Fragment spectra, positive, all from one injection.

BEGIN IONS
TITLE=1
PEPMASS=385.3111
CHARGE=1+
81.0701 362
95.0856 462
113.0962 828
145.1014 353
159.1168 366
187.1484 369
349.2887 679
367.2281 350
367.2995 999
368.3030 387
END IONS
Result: Ion formula C26H41O2+; adduct and structure open. Class: Steroids and steroid derivatives. (p = 0.99). Retention 267 s.
Possible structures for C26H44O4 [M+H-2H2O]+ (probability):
  CCC(=O)CCC(C)C1CCC2C3C(O)CC4CC(O)CCC4(C)C3CC(O)C12C: 0.42
  CCC(=O)CCC(C)C1CCC2C3CC(O)C4CC(O)CCC4(C)C3CC(O)C12C: 0.05
  CC(=O)CCC(C)C1CCC2C3C(O)CC4(C)CC(O)CCC4(C)C3CC(O)C12C: 0.04
  CCC(=O)CCC(C)C1CCC2C3CC(O)C4(O)CC(O)CCC4(C)C3CCC12C (in silico): 0.03
  not listed: 0.46
Peaks:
  m/z 81.0701 C6H9+
  m/z 95.0856 C7H11+
  m/z 113.0962 C7H13O+
  m/z 145.1014 C11H13+
  m/z 159.1168 C12H15+
  m/z 187.1484 C14H19+
  m/z 349.2887 C26H37+ (loss of 2 H2O)
  m/z 367.2995 C26H39O+ (loss of H2O)

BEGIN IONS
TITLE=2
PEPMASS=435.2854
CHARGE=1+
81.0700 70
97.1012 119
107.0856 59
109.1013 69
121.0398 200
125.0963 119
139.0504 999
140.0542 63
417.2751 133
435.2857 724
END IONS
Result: C24H39N2O5+; most likely C24H38N2O5 as [M+H]+. No structure assigned. (p = 0.91). Retention 268 s.
Peaks:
  m/z 81.0700 C6H9+
  m/z 97.1012 C7H13+
  m/z 107.0856 C8H11+
  m/z 109.1013 C8H13+
  m/z 121.0398 C6H5N2O+
  m/z 125.0963 C8H13O+
  m/z 139.0504 C6H7N2O2+
  m/z 417.2751 C24H37N2O4+ (loss of H2O)
  m/z 435.2857 C24H39N2O5+ precursor

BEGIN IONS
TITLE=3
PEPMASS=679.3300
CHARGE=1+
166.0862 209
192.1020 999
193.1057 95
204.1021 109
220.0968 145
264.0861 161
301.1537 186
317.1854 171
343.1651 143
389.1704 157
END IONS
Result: Not annotated. Retention 230 s.

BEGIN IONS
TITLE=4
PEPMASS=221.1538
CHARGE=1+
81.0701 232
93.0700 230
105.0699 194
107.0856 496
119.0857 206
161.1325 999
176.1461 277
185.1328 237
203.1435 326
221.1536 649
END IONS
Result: Ion formula C14H21O2+; adduct and structure open. (p = 1.00). Retention 273 s.
Peaks:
  m/z 81.0701 C6H9+
  m/z 93.0700 C7H9+
  m/z 105.0699 C8H9+
  m/z 107.0856 C8H11+
  m/z 119.0857 C9H11+
  m/z 161.1325 C12H17+ (loss of C2H4O2)
  m/z 185.1328 C14H17+ (loss of 2 H2O)
  m/z 203.1435 C14H19O+ (loss of H2O)
  m/z 221.1536 C14H21O2+ precursor

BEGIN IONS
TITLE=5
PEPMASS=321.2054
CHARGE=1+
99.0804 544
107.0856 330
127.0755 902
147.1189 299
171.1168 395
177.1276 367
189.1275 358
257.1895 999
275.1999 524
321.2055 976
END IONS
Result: C19H29O4+; most likely C19H28O4 as [M+H]+. No structure assigned. (p = 0.72). Retention 249 s.
Peaks:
  m/z 99.0804 C6H11O+
  m/z 107.0856 C8H11+
  m/z 127.0755 C7H11O2+
  m/z 171.1168 C13H15+
  m/z 177.1276 C12H17O+
  m/z 189.1275 C13H17O+
  m/z 257.1895 C18H25O+ (loss of CH2O2 + H2O)
  m/z 275.1999 C18H27O2+ (loss of CH2O2)
  m/z 321.2055 C19H29O4+ precursor

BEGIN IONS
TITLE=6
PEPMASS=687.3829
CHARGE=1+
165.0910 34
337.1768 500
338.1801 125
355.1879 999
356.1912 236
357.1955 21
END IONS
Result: Ion formula C40H56NaO8+; adduct and structure open. (p = 0.96). Retention 242 s.
Peaks:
  m/z 337.1768 C20H26NaO3+

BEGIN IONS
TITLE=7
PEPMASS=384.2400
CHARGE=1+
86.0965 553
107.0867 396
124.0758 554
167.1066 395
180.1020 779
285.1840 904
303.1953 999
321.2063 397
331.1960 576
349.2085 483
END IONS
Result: Ion formula C20H34NO6+; adduct and structure open. (p = 1.00). Retention 209 s.
Peaks:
  m/z 107.0867 C8H11+
  m/z 167.1066 C10H15O2+
  m/z 180.1020 C10H14NO2+
  m/z 285.1840 C19H25O2+ (loss of CH9NO4)
  m/z 303.1953 C19H27O3+ (loss of CH7NO3)
  m/z 321.2063 C19H29O4+ (loss of CH5NO2)

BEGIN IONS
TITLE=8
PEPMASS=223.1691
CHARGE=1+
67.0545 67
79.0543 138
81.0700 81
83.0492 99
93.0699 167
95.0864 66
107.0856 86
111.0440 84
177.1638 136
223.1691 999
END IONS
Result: C14H23O2+; most likely C14H22O2 as [M+H]+. No structure assigned. (p = 0.73). Retention 213 s.
Peaks:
  m/z 67.0545 C5H7+
  m/z 79.0543 C6H7+
  m/z 81.0700 C6H9+
  m/z 83.0492 C5H7O+
  m/z 93.0699 C7H9+
  m/z 95.0864 C7H11+
  m/z 107.0856 C8H11+
  m/z 111.0440 C6H7O2+
  m/z 177.1638 C13H21+ (loss of CH2O2)
  m/z 223.1691 C14H23O2+ precursor

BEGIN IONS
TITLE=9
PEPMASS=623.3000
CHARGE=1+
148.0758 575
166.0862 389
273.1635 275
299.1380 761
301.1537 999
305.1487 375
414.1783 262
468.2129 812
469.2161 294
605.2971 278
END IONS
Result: No annotation. Retention 243 s.

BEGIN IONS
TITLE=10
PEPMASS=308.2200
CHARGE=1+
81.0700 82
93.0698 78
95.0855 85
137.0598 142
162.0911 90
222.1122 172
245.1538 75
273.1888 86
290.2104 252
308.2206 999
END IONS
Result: Ion formula C18H30NO3+; adduct and structure open. (p = 0.94). Retention 211 s.
Peaks:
  m/z 81.0700 C6H9+
  m/z 93.0698 C7H9+
  m/z 95.0855 C7H11+
  m/z 137.0598 C8H9O2+
  m/z 162.0911 C10H12NO+
  m/z 222.1122 C12H16NO3+ (loss of C6H14)
  m/z 245.1538 C16H21O2+ (loss of C2H9NO)
  m/z 290.2104 C18H28NO2+ (loss of H2O)
  m/z 308.2206 C18H30NO3+ precursor

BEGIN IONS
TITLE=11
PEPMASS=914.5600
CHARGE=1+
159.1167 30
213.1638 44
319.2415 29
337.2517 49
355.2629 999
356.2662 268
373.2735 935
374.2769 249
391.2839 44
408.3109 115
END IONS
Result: No confident match or formula. Retention 231 s.

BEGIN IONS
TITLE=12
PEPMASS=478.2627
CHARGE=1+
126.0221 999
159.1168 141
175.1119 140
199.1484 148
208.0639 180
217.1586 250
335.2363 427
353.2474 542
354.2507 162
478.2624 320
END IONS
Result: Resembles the [M+H]+ spectrum of a known compound (CC(CCC(=O)NCCS(=O)(=O)O)C1CCC2C3C=CC4CC(=O)CCC4(C)C3CC(O)C12C, m/z 496.2727); the precursor differs by -H2O. That gives C26H40NO5S+. The scaffold is a hypothesis. Retention 254 s.
Peaks:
  m/z 126.0221 C2H8NO3S+
  m/z 159.1168 C12H15+
  m/z 175.1119 C12H15O+
  m/z 199.1484 C15H19+
  m/z 208.0639 C7H14NO4S+
  m/z 335.2363 C24H31O+
  m/z 353.2474 C24H33O2+
  m/z 478.2624 C26H40NO5S+ precursor

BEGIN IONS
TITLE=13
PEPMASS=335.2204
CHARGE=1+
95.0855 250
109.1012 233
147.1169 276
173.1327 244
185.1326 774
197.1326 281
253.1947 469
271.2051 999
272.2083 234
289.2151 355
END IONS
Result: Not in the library, but it fragments like 7beta,18-Dihydroxykaurenolide (C=C1CC23CC1CCC2C1(C)CCCC2(CO)C(=O)OC(C21)C3O) offset by +2.0157 = +H2. So [M+H]+ of C20H30O4. Treat the relationship as a lead only. Retention 230 s.
Peaks:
  m/z 95.0855 C7H11+
  m/z 109.1012 C8H13+
  m/z 147.1169 C11H15+
  m/z 173.1327 C13H17+
  m/z 185.1326 C14H17+
  m/z 253.1947 C19H25+ (loss of CH6O4)
  m/z 271.2051 C19H27O+ (loss of CH2O2 + H2O)
  m/z 289.2151 C19H29O2+ (loss of CH2O2)

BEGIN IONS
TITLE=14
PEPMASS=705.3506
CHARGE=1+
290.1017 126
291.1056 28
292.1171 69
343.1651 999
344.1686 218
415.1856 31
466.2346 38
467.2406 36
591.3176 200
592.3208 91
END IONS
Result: No annotation. Retention 251 s.

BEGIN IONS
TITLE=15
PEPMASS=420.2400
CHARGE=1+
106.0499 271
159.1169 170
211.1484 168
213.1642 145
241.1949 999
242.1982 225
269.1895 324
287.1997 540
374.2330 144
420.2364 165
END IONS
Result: C23H34NO6+; most likely C23H33NO6 as [M+H]+. No structure assigned. (p = 0.94). Retention 243 s.
Peaks:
  m/z 106.0499 C3H8NO3+
  m/z 159.1169 C12H15+
  m/z 211.1484 C16H19+
  m/z 213.1642 C16H21+
  m/z 241.1949 C18H25+
  m/z 269.1895 C19H25O+
  m/z 287.1997 C19H27O2+
  m/z 374.2330 C22H32NO4+ (loss of CH2O2)
  m/z 420.2364 C23H34NO6+ precursor

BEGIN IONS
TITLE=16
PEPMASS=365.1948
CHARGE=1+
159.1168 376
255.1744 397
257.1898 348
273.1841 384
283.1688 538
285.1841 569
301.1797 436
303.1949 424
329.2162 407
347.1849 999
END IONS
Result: C20H29O6+; most likely C20H28O6 as [M+H]+. No structure assigned. (p = 0.82). Retention 228 s.
Peaks:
  m/z 159.1168 C12H15+
  m/z 255.1744 C18H23O+
  m/z 257.1898 C18H25O+
  m/z 273.1841 C18H25O2+ (loss of C2H4O4)
  m/z 283.1688 C19H23O2+ (loss of CH6O4)
  m/z 285.1841 C19H25O2+ (loss of CH4O4)
  m/z 301.1797 C19H25O3+ (loss of CH2O2 + H2O)
  m/z 303.1949 C19H27O3+ (loss of CH2O3)
  m/z 347.1849 C20H27O5+ (loss of H2O)

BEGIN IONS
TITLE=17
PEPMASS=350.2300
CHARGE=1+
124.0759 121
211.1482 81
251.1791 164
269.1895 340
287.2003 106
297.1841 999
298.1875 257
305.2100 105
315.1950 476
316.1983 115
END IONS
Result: C20H32NO4+; most likely C20H28O4 as [M+NH4]+. No structure assigned. (p = 0.98). Retention 241 s.
Possible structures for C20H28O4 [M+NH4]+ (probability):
  CC(C)(O)c1ccc2c(c1)C(O)CC1C(C)(C(=O)O)CCCC21C: 0.05
  C=C1C(O)CCC2(CO)CCC34C(=O)OC(CC3C)C3CC1C2C34: 0.03
  7beta,12alpha-Dihydroxykaurenolide, C=C1CC23CC1C(O)CC2C1(C)CCCC2(C)C(=O)OC(C21)C3O: 0.03
  not listed: 0.89
Peaks:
  m/z 251.1791 C19H23+ (loss of CH9NO4)
  m/z 269.1895 C19H25O+ (loss of CH7NO3)
  m/z 287.2003 C19H27O2+ (loss of CH5NO2)
  m/z 297.1841 C20H25O2+ (loss of 2 H2O + NH3)
  m/z 305.2100 C19H29O3+ (loss of CH3NO)
  m/z 315.1950 C20H27O3+ (loss of H2O + NH3)

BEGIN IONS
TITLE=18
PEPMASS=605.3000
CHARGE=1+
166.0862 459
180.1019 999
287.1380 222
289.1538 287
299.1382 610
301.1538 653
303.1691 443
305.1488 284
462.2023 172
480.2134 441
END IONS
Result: C33H41N4O7+; most likely C33H40N4O7 as [M+H]+. No structure assigned. Class: Tetrapyrroles and derivatives. (p = 0.95). Retention 230 s.
Peaks:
  m/z 166.0862 C9H12NO2+
  m/z 180.1019 C10H14NO2+
  m/z 287.1380 C16H19N2O3+
  m/z 289.1538 C16H21N2O3+
  m/z 299.1382 C17H19N2O3+
  m/z 301.1538 C17H21N2O3+
  m/z 303.1691 C17H23N2O3+
  m/z 305.1488 C16H21N2O4+
  m/z 462.2023 C26H28N3O5+

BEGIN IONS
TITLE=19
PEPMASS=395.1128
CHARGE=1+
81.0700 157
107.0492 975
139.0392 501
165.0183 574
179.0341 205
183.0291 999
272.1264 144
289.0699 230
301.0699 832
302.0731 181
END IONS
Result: C22H19O7+; most likely C22H18O7 as [M+H]+. No structure assigned. Class: Diarylheptanoids. (p = 0.99). Retention 244 s.
Possible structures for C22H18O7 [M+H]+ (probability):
  Gericudranin E, O=C1c2c(cc(O)c(Cc3ccc(O)cc3)c2O)OC(c2ccc(O)cc2)C1O: 0.09
  O=C1c2c(O)cc(O)c(Cc3ccccc3O)c2OC(c2ccc(O)cc2)C1O (in silico): 0.05
  O=C1c2c(cc(O)c(Cc3ccccc3O)c2O)OC(c2ccc(O)cc2)C1O (in silico): 0.03
  not listed: 0.83
Peaks:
  m/z 81.0700 C6H9+
  m/z 107.0492 C7H7O+
  m/z 139.0392 C7H7O3+
  m/z 165.0183 C8H5O4+
  m/z 179.0341 C9H7O4+
  m/z 183.0291 C8H7O5+
  m/z 289.0699 C15H13O6+
  m/z 301.0699 C16H13O6+ (loss of C6H6O)

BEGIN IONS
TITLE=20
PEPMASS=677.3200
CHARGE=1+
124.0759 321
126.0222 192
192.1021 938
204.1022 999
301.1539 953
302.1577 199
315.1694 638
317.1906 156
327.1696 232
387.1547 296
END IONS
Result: Not annotated. Retention 254 s.

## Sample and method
Source: Mus musculus
Acquired on: Q Exactive
Study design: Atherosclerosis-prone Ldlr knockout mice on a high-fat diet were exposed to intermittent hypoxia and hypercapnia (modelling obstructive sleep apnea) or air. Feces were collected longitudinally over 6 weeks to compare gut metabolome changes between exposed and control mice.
Time: age 16 weeks
Treatment: intermittent hypoxia and hypercapnia
Medium: high-fat diet
Health: obstructive sleep apnea model
Method: RPLC positive mode Q Exactive
Material: feces
Genotype: Ldlr knockout
Study: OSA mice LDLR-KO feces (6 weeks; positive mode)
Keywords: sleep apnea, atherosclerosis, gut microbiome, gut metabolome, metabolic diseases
